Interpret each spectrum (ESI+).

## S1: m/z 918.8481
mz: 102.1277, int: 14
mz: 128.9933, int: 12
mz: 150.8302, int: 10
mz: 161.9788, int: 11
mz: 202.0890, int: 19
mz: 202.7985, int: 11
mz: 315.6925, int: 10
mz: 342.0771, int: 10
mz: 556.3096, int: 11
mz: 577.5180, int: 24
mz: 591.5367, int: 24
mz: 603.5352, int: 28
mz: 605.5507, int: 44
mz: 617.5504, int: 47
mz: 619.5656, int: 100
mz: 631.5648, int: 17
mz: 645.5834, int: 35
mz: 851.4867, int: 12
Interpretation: Composition C58H112NO6+; not identified further. Class: Glycerolipids. (p = 1.00). Retention time: 13.0 min. Energy setting: 23.
Peak assignments: 631.5648 C41H75O4+ | 619.5656 C40H75O4+ | 617.5504 C40H73O4+ | 605.5507 C39H73O4+ | 603.5352 C39H71O4+ | 577.5180 C37H69O4+

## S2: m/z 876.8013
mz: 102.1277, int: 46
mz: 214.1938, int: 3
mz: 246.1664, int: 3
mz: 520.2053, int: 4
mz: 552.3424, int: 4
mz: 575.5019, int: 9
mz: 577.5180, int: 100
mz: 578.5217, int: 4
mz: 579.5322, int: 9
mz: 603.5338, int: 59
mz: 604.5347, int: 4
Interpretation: Composition C55H106NO6+; not identified further. Class: Glycerolipids. (p = 1.00). Retention time: 13.7 min. Energy setting: 23.
Peak assignments: 603.5338 C39H71O4+ | 577.5180 C37H69O4+ | 575.5019 C37H67O4+

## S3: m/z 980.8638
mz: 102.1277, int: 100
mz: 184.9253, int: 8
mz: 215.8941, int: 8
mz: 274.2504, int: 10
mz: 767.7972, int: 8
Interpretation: Composition C63H114NO6+; not identified further. Class: Glycerolipids. (p = 0.93). Retention time: 14.3 min. Energy setting: 23.

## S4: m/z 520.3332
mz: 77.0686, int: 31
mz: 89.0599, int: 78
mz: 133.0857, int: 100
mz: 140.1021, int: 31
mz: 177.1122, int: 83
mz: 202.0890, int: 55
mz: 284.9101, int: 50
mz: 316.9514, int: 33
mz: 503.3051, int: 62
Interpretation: undecaethylene glycol, OCCOCCOCCOCCOCCOCCOCCOCCOCCOCCOCCO or a close isomer (C22H46O12, [M+NH4]+). Class: Organooxygen compounds. (p = 0.92). Retention time: 21.9 min. Energy setting: 23.
Peak assignments: 503.3051 C22H47O12+ | 177.1122 C8H17O4+ | 133.0857 C6H13O3+ | 89.0599 C4H9O2+
Possible structures for C22H46O12 [M+NH4]+ (probability): undecaethylene glycol, OCCOCCOCCOCCOCCOCCOCCOCCOCCOCCOCCO, p=0.45 | none of these, p=0.55

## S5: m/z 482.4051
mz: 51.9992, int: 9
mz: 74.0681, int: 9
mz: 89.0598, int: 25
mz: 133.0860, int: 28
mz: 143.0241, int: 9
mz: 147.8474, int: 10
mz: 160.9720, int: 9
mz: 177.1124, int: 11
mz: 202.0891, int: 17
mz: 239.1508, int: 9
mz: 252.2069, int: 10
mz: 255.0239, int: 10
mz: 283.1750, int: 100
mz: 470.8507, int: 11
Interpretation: C25H56NO7+; most likely C25H52O7 as [M+NH4]+. No structure assigned. Class: Organooxygen compounds. (p = 0.91). Retention time: 26.9 min. Energy setting: 23.
Peak assignments: 283.1750 C12H27O7+
Possible structures for C25H52O7 [M+NH4]+ (probability): CCCCCCCCCCCCCOCCOCCOCCOCCOCCOCCO, p=0.50 | none of these, p=0.50

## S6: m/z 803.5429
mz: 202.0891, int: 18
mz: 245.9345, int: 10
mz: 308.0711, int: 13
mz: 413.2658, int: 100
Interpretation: Composition C48H76NaO8+; not identified further. Class: Steroids and steroid derivatives. (p = 0.93). Retention time: 27.4 min. Energy setting: 23.
Peak assignments: 413.2658 C24H38NaO4+

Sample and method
Species: Homo sapiens
MS platform: Thermo Orbitrap Exploris 240
Strain: HFF-hTERT fibroblasts
Treatment: mock infection
Time: 48 hours post infection
Material: cultured fibroblast cells
Sample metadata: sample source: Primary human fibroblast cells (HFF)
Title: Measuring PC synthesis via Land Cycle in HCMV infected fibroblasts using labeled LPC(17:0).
